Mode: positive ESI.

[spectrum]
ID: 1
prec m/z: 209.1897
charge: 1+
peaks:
    57.0701 / 58 C4H9+
    85.0649 / 100 C5H9O+
    109.1013 / 16 C8H13+
    135.1170 / 12 C10H15+ (loss of C4H10O)
    191.1796 / 7 C14H23+ (loss of H2O)
    209.1902 / 21 C14H25O+ precursor
Interpretation: Composition C14H25O+; not identified further. Observed at 18.3 min.

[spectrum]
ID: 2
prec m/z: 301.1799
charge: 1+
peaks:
    81.0701 / 4 C6H9+
    95.0857 / 7 C7H11+
    109.1015 / 28 C8H13+
    117.0702 / 3 C9H9+
    121.1015 / 4 C9H13+
    131.0858 / 40 C10H11+
    133.1012 / 5 C10H13+
    143.0858 / 5 C11H11+
    145.1012 / 4 C11H13+
    147.0808 / 3 C10H11O+
    157.1018 / 3 C12H13+
    159.1171 / 4 C12H15+
    173.0962 / 5 C12H13O+
    173.1328 / 6 C13H17+
    185.0968 / 3 C13H13O+
    199.1487 / 3 C15H19+
    209.0992 / 3
    211.1490 / 4 C16H19+ (loss of C3H6O3)
    213.1641 / 3 C16H21+ (loss of C3H4O3)
    227.1799 / 3 C17H23+ (loss of C2H2O3)
    237.1643 / 3 C18H21+ (loss of CH2O2 + H2O)
    241.1593 / 3 C17H21O+ (loss of C2H4O2)
    255.1745 / 48 C18H23O+ (loss of CH2O2)
    255.2112 / 4
    259.1702 / 3 C17H23O2+ (loss of C2H2O)
    283.1690 / 5 C19H23O2+ (loss of H2O)
    283.2062 / 5
    301.1798 / 100 C19H25O3+ precursor
Interpretation: Composition C19H25O3+; not identified further. Class: Prenol lipids. Observed at 18.6 min.

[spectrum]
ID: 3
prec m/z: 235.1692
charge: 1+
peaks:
    57.0702 / 7 C4H9+
    69.0701 / 4 C5H9+
    81.0701 / 6 C6H9+
    93.0702 / 3 C7H9+
    95.0858 / 7 C7H11+
    105.0701 / 5 C8H9+
    107.0857 / 6 C8H11+
    109.1014 / 6 C8H13+
    119.0858 / 10 C9H11+
    121.1016 / 7 C9H13+
    123.1170 / 3 C9H15+
    129.0702 / 4 C10H9+
    133.1014 / 8 C10H13+
    135.1171 / 3 C10H15+
    147.1171 / 9 C11H15+ (loss of C4H8O2)
    149.1326 / 3 C11H17+ (loss of C4H6O2)
    157.1015 / 3 C12H13+ (loss of C3H10O2)
    161.0966 / 4 C11H13O+ (loss of C4H10O)
    161.1330 / 9 C12H17+ (loss of C3H6O2)
    173.1326 / 4 C13H17+ (loss of C2H6O2)
    175.1120 / 4 C12H15O+ (loss of C3H8O)
    175.1485 / 15 C13H19+ (loss of C2H4O2)
    179.1070 / 15 C11H15O2+ (loss of C4H8)
    189.1640 / 15 C14H21+ (loss of CH2O2)
    199.1488 / 3 C15H19+ (loss of 2 H2O)
    217.1589 / 13 C15H21O+ (loss of H2O)
    217.1956 / 3
    235.1695 / 100 C15H23O2+ precursor
Interpretation: Composition C15H23O2+; not identified further. Observed at 18.7 min.

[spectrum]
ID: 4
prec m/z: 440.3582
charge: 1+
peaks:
    57.0701 / 9 C4H9+
    59.0494 / 100 C3H7O+
    115.1119 / 15 C7H15O+
    117.0911 / 9 C6H13O2+
    173.1542 / 9 C10H21O2+
    372.1656 / 3
Interpretation: Ion C22H50NO7+, likely [M+NH4]+ of C22H46O7; structure open. Class: Organooxygen compounds. Observed at 19.1 min.
Ranked candidates for C22H46O7 [M+NH4]+: CCCCOCC(C)OCC(C)OCC(C)OCC(C)OCC(C)OCC(C)O 44% | CCCCOC(C)COC(C)COC(C)COC(C)COC(C)COC(C)CO 14% | CC(C)COC(C)COC(C)COC(C)COC(C)COC(C)COC(C)CO 5% | none of these 37%

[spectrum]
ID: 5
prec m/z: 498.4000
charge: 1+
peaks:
    57.0702 / 9 C4H9+
    59.0494 / 100 C3H7O+
    115.1119 / 13 C7H15O+
    117.0912 / 10 C6H13O2+
    173.1539 / 11 C10H21O2+
Interpretation: Ion C25H56NO8+, likely [M+NH4]+ of C25H52O8; structure open. Class: Organooxygen compounds. Observed at 19.4 min.
Ranked candidates for C25H52O8 [M+NH4]+: CCCCOCC(C)OCC(C)OCC(C)OCC(C)OCC(C)OCC(C)OCC(C)O 36% | CCCCOC(C)COC(C)COC(C)COC(C)COC(C)COC(C)COC(C)CO 7% | CCC(C)OCC(C)OCC(C)OCC(C)OCC(C)OCC(C)OCC(C)OCC(C)O 5% | CC(C)COC(C)COC(C)COC(C)COC(C)COC(C)COC(C)COC(C)CO 4% | none of these 48%

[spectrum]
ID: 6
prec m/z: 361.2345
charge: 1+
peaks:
    329.2095 / 8 C19H30NaO3+ (loss of CH4O)
    343.2247 / 100 C20H32NaO3+ (loss of H2O)
    361.2354 / 97 C20H34NaO4+ precursor
Interpretation: Ion C20H34NaO4+, likely [M+Na]+ of C20H34O4; structure open. Observed at 19.4 min.

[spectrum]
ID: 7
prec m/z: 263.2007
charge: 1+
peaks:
    57.0702 / 17 C4H9+
    67.0544 / 6 C5H7+
    81.0699 / 14 C6H9+
    83.0856 / 8 C6H11+
    93.0700 / 5 C7H9+
    95.0857 / 20 C7H11+
    105.0702 / 6 C8H9+
    107.0858 / 7 C8H11+
    109.1014 / 19 C8H13+
    119.0857 / 8 C9H11+
    121.1013 / 13 C9H13+
    123.1170 / 8 C9H15+
    133.1012 / 11 C10H13+
    135.1169 / 14 C10H15+
    140.9915 / 21
    147.0808 / 8 C10H11O+
    147.1171 / 14 C11H15+
    149.1326 / 10 C11H17+
    161.0964 / 100 C11H13O+
    175.1122 / 34 C12H15O+ (loss of C5H12O)
    193.1226 / 7 C12H17O2+ (loss of C5H10)
    203.1802 / 9 C15H23+ (loss of C2H4O2)
    217.1588 / 7 C15H21O+ (loss of C2H6O)
    231.1744 / 48 C16H23O+ (loss of CH4O)
    245.1535 / 6
    245.1899 / 13 C17H25O+ (loss of H2O)
    245.2265 / 9
    263.1997 / 56 C17H27O2+ precursor
Interpretation: Composition C17H27O2+; not identified further. Observed at 19.2 min.

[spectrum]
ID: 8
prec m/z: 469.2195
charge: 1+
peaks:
    82.0025 / 1
    89.0597 / 1
    96.9899 / 7 C2H2NaO3+
    109.1014 / 2 C8H13+
    111.0417 / 2 C4H8NaO2+
    121.1011 / 1 C9H13+
    123.1171 / 1 C9H15+
    126.0290 / 14
    141.0160 / 12 C4H6NaO4+
    147.1175 / 1 C11H15+
    156.0396 / 5
    169.0474 / 5 C6H10NaO4+
    185.0423 / 9 C6H10NaO5+
    187.0581 / 1 C6H12NaO5+
    187.1491 / 1 C14H19+
    201.1639 / 1 C15H21+
    213.0741 / 1 C8H14NaO5+
    227.0892 / 10 C9H16NaO5+
    229.1206 / 2 C13H18NaO2+
    233.1541 / 3 C15H21O2+
    245.1149 / 2 C13H18NaO3+
    333.1299 / 1 C16H22NaO6+
    343.2224 / 1
    411.2140 / 2 C23H32NaO5+ (loss of C2H2O2)
    437.3047 / 1
    451.2811 / 2
    451.3188 / 2
    469.2205 / 100 C25H34NaO7+ precursor
Interpretation: Ion C25H34NaO7+, likely [M+Na]+ of C25H34O7; structure open. Observed at 19.9 min.

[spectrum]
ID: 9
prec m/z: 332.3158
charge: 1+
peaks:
    56.0499 / 4 C3H6N+
    57.0702 / 2 C4H9+
    58.0654 / 4 C3H8N+
    71.0857 / 2 C5H11+
    74.0602 / 6 C3H8NO+
    86.0601 / 2 C4H8NO+
    88.0758 / 3 C4H10NO+
    91.0544 / 2 C7H7+
    104.0710 / 1
    118.0863 / 3 C5H12NO2+
    119.0858 / 1 C9H11+
    122.0814 / 12 C4H12NO3+
    208.8582 / 2
    240.2687 / 2 C16H34N+ (loss of C3H8O3)
    284.2951 / 29 C18H38NO+ (loss of CH4O2)
    296.3315 / 2
    314.1821 / 1
    314.3060 / 2 C19H40NO2+ (loss of H2O)
    332.3157 / 100 C19H42NO3+ precursor
Interpretation: Composition C19H42NO3+; not identified further. Class: Organonitrogen compounds. Observed at 18.6 min.

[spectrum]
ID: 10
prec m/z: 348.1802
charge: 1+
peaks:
    69.0336 / 3 C4H5O+
    95.0493 / 5 C6H7O+
    95.0857 / 2 C7H11+
    107.0493 / 6 C7H7O+
    109.1014 / 8 C8H13+
    119.0858 / 8 C9H11+
    123.0806 / 9 C8H11O+
    135.0805 / 3 C9H11O+
    137.0963 / 12 C9H13O+
    147.0806 / 22 C10H11O+
    152.0708 / 5 C8H10NO2+
    154.0865 / 2 C8H12NO2+
    165.0913 / 30 C10H13O2+
    168.0658 / 32 C8H10NO3+
    169.0735 / 3
    170.0817 / 2 C8H12NO3+
    182.0815 / 11 C9H12NO3+
    183.0894 / 7 C9H13NO3+•
    184.0972 / 10 C9H14NO3+
    208.0973 / 3 C11H14NO3+
    212.0916 / 5 C10H14NO4+
    222.1133 / 1 C12H16NO3+
    234.1129 / 2 C13H16NO3+
    236.1285 / 2 C13H18NO3+
    278.1388 / 2 C15H20NO4+ (loss of C4H6O)
    304.1543 / 14 C17H22NO4+ (loss of C2H4O)
    330.1710 / 2 C19H24NO4+ (loss of H2O)
    348.1810 / 100 C19H26NO5+ precursor
Interpretation: Best ion formula, uncertain: C19H26NO5+. Observed at 19.5 min.

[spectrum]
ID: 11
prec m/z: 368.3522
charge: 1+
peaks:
    55.0546 / 4 C4H7+
    57.0702 / 11 C4H9+
    67.0544 / 2 C5H7+
    69.0700 / 19 C5H9+
    71.0857 / 5 C5H11+
    81.0699 / 8 C6H9+
    83.0857 / 23 C6H11+
    85.1013 / 4 C6H13+
    95.0857 / 6 C7H11+
    97.1014 / 26 C7H13+
    107.0856 / 3 C8H11+
    109.1014 / 5 C8H13+
    111.0804 / 3 C7H11O+
    111.1171 / 15 C8H15+
    121.1014 / 5 C9H13+
    123.1169 / 3 C9H15+
    125.0966 / 3 C8H13O+
    125.1325 / 3 C9H17+
    133.1013 / 3 C10H13+
    135.1169 / 5 C10H15+
    142.1592 / 3 C9H20N+
    149.1328 / 5 C11H17+
    151.1121 / 3 C10H15O+
    161.1326 / 3 C12H17+
    163.1482 / 3 C12H19+
    333.3150 / 3 C23H41O+ (loss of H2O + NH3)
    350.3422 / 22 C23H44NO+ (loss of H2O)
    368.3527 / 100 C23H46NO2+ precursor
Interpretation: Composition C23H46NO2+; not identified further. Class: Fatty Acyls. Observed at 19.0 min.

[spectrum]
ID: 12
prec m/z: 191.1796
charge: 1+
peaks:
    69.0701 / 3
    81.0701 / 4 C6H9+
    83.0857 / 4
    93.0701 / 8 C7H9+ (loss of C7H14)
    95.0857 / 9 C7H11+ (loss of C7H12)
    107.0857 / 13 C8H11+ (loss of C6H12)
    109.1014 / 9 C8H13+ (loss of C6H10)
    121.1013 / 14 C9H13+ (loss of C5H10)
    135.1170 / 100 C10H15+ (loss of C4H8)
    145.1013 / 3
    149.0964 / 4
    149.1327 / 5 C11H17+ (loss of C3H6)
    173.1326 / 3
    191.1797 / 40 C14H23+ precursor
Interpretation: Composition C14H23+; not identified further. Observed at 18.4 min.

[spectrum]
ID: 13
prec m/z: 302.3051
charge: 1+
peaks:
    56.0498 / 7 C3H6N+
    57.0702 / 18 C4H9+
    71.0857 / 15 C5H11+
    74.0602 / 6 C3H8NO+
    85.1013 / 11 C6H13+
    88.0758 / 11 C4H10NO+
    92.0708 / 100 C3H10NO2+
    302.3055 / 92 C18H40NO2+ precursor
Interpretation: Ion C18H40NO2+, likely [M+H]+ of C18H39NO2; structure open. Observed at 18.5 min.

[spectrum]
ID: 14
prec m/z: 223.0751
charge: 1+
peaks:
    105.0337 / 3
    145.0286 / 4 C9H5O2+ (loss of C6H6)
    163.1483 / 3
    167.0858 / 100 C13H11+ (loss of C2O2)
    177.0702 / 10 C14H9+ (loss of CH2O2)
    178.0779 / 6
    179.0858 / 7 C14H11+ (loss of CO2)
    195.0808 / 77 C14H11O+ (loss of CO)
    205.0763 / 7
    205.1226 / 69
    223.0756 / 38 C15H11O2+ precursor
Interpretation: Composition C15H11O2+; not identified further. Observed at 18.3 min.
Ranked candidates for C15H10O2 [M+H]+: benzalcoumaranone, O=C1Oc2ccccc2C1=Cc1ccccc1 26% | 3-(phenylmethylene)-1-isobenzofuranone, O=C1OC(=Cc2ccccc2)c2ccccc21 7% | 3-Phenylcoumarin, O=c1oc2ccccc2cc1-c1ccccc1 6% | 4-phenylisochromen-1-one, O=c1occ(-c2ccccc2)c2ccccc12 3% | none of these 58%

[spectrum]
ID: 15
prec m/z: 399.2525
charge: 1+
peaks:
    67.0544 / 6 C5H7+
    81.0700 / 5 C6H9+
    95.0494 / 7 C6H7O+
    95.0857 / 7 C7H11+
    97.0651 / 4
    107.0857 / 4 C8H11+
    109.1014 / 100 C8H13+
    119.0858 / 9 C9H11+
    127.1120 / 5 C8H15O+
    133.1014 / 4 C10H13+
    135.0808 / 4
    135.1169 / 4
    137.0964 / 5 C9H13O+
    145.1015 / 5 C11H13+
    147.0806 / 5 C10H11O+
    149.0963 / 3
    155.1066 / 4
    157.1014 / 3
    159.0807 / 6 C11H11O+
    159.1169 / 3
    173.0963 / 15 C12H13O+
    173.1327 / 6 C13H17+
    183.1170 / 4
    201.1277 / 15 C14H17O+
    211.1119 / 5 C15H15O+
    229.1225 / 11 C15H17O2+
    381.2043 / 3
    381.2418 / 7 C25H33O3+ (loss of H2O)
Interpretation: Composition C25H35O4+; not identified further. Class: Prenol lipids. Observed at 18.4 min.

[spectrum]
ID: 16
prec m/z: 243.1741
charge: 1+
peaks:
    57.0702 / 4 C4H9+
    69.0700 / 2 C5H9+
    106.9505 / 2
    143.0856 / 3 C11H11+
    145.1014 / 2 C11H13+ (loss of C6H10O)
    157.1012 / 4 C12H13+ (loss of C5H10O)
    159.1173 / 4 C12H15+ (loss of C5H8O)
    169.1013 / 4 C13H13+ (loss of C4H10O)
    171.1169 / 5 C13H15+ (loss of C4H8O)
    173.0965 / 2 C12H13O+ (loss of C5H10)
    173.1330 / 4 C13H17+ (loss of C4H6O)
    180.0633 / 2
    183.1171 / 11 C14H15+ (loss of C3H8O)
    185.1328 / 7 C14H17+ (loss of C3H6O)
    186.1404 / 4 C14H18+•
    187.1120 / 15 C13H15O+ (loss of C4H8)
    187.1483 / 3 C14H19+ (loss of C3H4O)
    197.1330 / 4 C15H17+ (loss of C2H6O)
    199.1481 / 2 C15H19+ (loss of C2H4O)
    201.1277 / 18 C14H17O+ (loss of C3H6)
    201.1640 / 2 C15H21+ (loss of C2H2O)
    210.1405 / 3
    212.2013 / 2
    213.1641 / 34 C16H21+ (loss of CH2O)
    215.1797 / 2 C16H23+ (loss of CO)
    225.1279 / 2
    225.1641 / 8 C17H21+ (loss of H2O)
    243.1746 / 100 C17H23O+ precursor
Interpretation: Composition C17H23O+; not identified further. Observed at 18.8 min.

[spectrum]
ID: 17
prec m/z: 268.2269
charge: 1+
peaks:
    55.0545 / 14 C4H7+
    56.0498 / 14 C3H6N+
    57.0701 / 13 C4H9+
    67.0545 / 26 C5H7+
    69.0699 / 15 C5H9+
    79.0543 / 14 C6H7+
    81.0701 / 42 C6H9+
    83.0857 / 27 C6H11+
    85.1013 / 41 C6H13+
    93.0701 / 21 C7H9+
    95.0857 / 42 C7H11+
    97.1015 / 25 C7H13+
    107.0856 / 19 C8H11+
    109.1014 / 40 C8H13+
    113.0963 / 52 C7H13O+
    121.1014 / 39 C9H13+
    123.0805 / 11 C8H11O+
    123.1171 / 18 C9H15+
    125.0963 / 100 C8H13O+
    133.1015 / 11 C10H13+
    135.1171 / 21 C10H15+
    137.1329 / 13 C10H17+
    205.1956 / 19 C15H25+ (loss of CH5NO2)
    223.2057 / 16 C15H27O+ (loss of CH3NO)
    233.1904 / 18 C16H25O+ (loss of H2O + NH3)
    238.2530 / 25
    250.2538 / 20
    251.2006 / 36 C16H27O2+ (loss of NH3)
Interpretation: Composition C16H30NO2+; not identified further. Observed at 18.4 min.

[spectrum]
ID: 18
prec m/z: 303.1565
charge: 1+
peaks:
    95.0856 / 5 C7H11+
    107.0857 / 4 C8H11+
    109.1014 / 5 C8H13+
    119.0859 / 3
    121.1016 / 4
    123.1170 / 4
    135.1169 / 4
    147.1169 / 3
    159.1171 / 3
    257.1538 / 5
    257.1908 / 4
    285.1464 / 100 C16H22NaO3+ (loss of H2O)
    285.2212 / 6
    303.1573 / 22 C16H24NaO4+ precursor
Interpretation: Composition C16H24NaO4+; not identified further. Another ion of the same compound would help confirm this. Observed at 18.8 min.

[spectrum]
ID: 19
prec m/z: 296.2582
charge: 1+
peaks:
    57.0702 / 52 C4H9+
    67.0544 / 33 C5H7+
    69.0700 / 35 C5H9+
    71.0857 / 62 C5H11+
    81.0700 / 57 C6H9+
    83.0857 / 21 C6H11+
    93.0702 / 20 C7H9+
    95.0857 / 41 C7H11+
    107.0857 / 20 C8H11+
    109.1014 / 33 C8H13+
    121.1013 / 56 C9H13+
    123.0805 / 11 C8H11O+
    123.1169 / 31 C9H15+
    135.1169 / 36 C10H15+
    137.1327 / 13 C10H17+
    139.1120 / 11 C9H15O+
    141.1276 / 100 C9H17O+
    149.0964 / 10 C10H13O+
    149.1327 / 11 C11H17+
    153.1276 / 67 C10H17O+
    181.1588 / 10 C12H21O+
    183.1384 / 27 C11H19O2+
    190.0945 / 13
    233.2263 / 12 C17H29+ (loss of CH5NO2)
    243.2108 / 14 C18H27+ (loss of 2 H2O + NH3)
    251.2373 / 14 C17H31O+ (loss of CH3NO)
    261.2213 / 27 C18H29O+ (loss of H2O + NH3)
    279.2321 / 41 C18H31O2+ (loss of NH3)
Interpretation: Composition C18H34NO2+; not identified further. Observed at 19.4 min.

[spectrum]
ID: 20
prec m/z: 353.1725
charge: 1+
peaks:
    62.9820 / 7
    81.0701 / 5 C6H9+
    90.9770 / 4
    95.0858 / 7 C7H11+
    107.0857 / 4 C8H11+
    109.1016 / 6 C8H13+
    121.1017 / 4 C9H13+
    133.1017 / 5 C10H13+
    135.1171 / 5 C10H15+
    145.1017 / 3 C11H13+
    161.0963 / 3 C11H13O+
    171.1167 / 3 C13H15+
    197.1335 / 4 C15H17+
    199.1489 / 5 C15H19+
    201.1285 / 4 C14H17O+
    201.1644 / 4 C15H21+
    211.1494 / 4 C16H19+
    237.1648 / 3 C18H21+
    281.8012 / 3
    291.1723 / 62 C19H24NaO+ (loss of CH2O3)
    307.2094 / 5
    307.2412 / 3
    308.2390 / 4
    325.2155 / 4
    335.1638 / 16 C20H24NaO3+ (loss of H2O)
    335.2034 / 14
    335.2383 / 7
    353.1737 / 100 C20H26NaO4+ precursor
Interpretation: Ion C20H26NaO4+, likely [M+Na]+ of C20H26O4; structure open. Observed at 18.7 min.

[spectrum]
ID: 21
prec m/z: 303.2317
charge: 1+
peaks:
    81.0699 / 10 C6H9+
    93.0700 / 6 C7H9+
    95.0857 / 17 C7H11+
    107.0856 / 11 C8H11+
    109.1012 / 15 C8H13+
    119.0858 / 7 C9H11+
    121.1012 / 15 C9H13+
    123.1169 / 13 C9H15+
    133.1013 / 10 C10H13+
    135.1168 / 11 C10H15+
    137.1328 / 6 C10H17+
    147.1172 / 13 C11H15+
    149.1328 / 7 C11H17+
    159.1172 / 6 C12H15+
    161.1325 / 10 C12H17+
    163.1485 / 7 C12H19+
    173.1330 / 8 C13H17+
    175.1487 / 12 C13H19+
    187.1486 / 8 C14H19+
    189.1641 / 17 C14H21+
    203.1796 / 15 C15H23+
    207.1383 / 7 C13H19O2+ (loss of C7H12)
    221.1536 / 6 C14H21O2+ (loss of C6H10)
    233.1540 / 8 C15H21O2+ (loss of C5H10)
    247.1700 / 7 C16H23O2+ (loss of C4H8)
    267.2113 / 9 C20H27+ (loss of 2 H2O)
    285.2208 / 24 C20H29O+ (loss of H2O)
    303.2319 / 100 C20H31O2+ precursor
Interpretation: Composition C20H31O2+; not identified further. Observed at 19.4 min.

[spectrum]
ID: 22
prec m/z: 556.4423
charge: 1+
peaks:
    57.0702 / 8 C4H9+
    59.0495 / 100 C3H7O+
    115.1120 / 15 C7H15O+
    117.0912 / 8 C6H13O2+
    173.1541 / 11 C10H21O2+
Interpretation: Ion C28H62NO9+, likely [M+NH4]+ of C28H58O9; structure open. Class: Organooxygen compounds. Observed at 19.7 min.
Ranked candidates for C28H58O9 [M+NH4]+: CCCCOCC(C)OCC(C)OCC(C)OCC(C)OCC(C)OCC(C)OCC(C)OCC(C)O 49% | CCCCOC(C)COC(C)COC(C)COC(C)COC(C)COC(C)COC(C)COC(C)CO 8% | none of these 43%

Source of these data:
Instrument: Q Exactive HF
Study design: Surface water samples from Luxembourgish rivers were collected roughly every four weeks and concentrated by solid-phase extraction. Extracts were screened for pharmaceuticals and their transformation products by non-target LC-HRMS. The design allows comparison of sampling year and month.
Method: LC-HRMS Q Exactive HF, positive mode
Material: river surface water
Extract: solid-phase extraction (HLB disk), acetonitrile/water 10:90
Setting: river, Luxembourg monitoring
Project: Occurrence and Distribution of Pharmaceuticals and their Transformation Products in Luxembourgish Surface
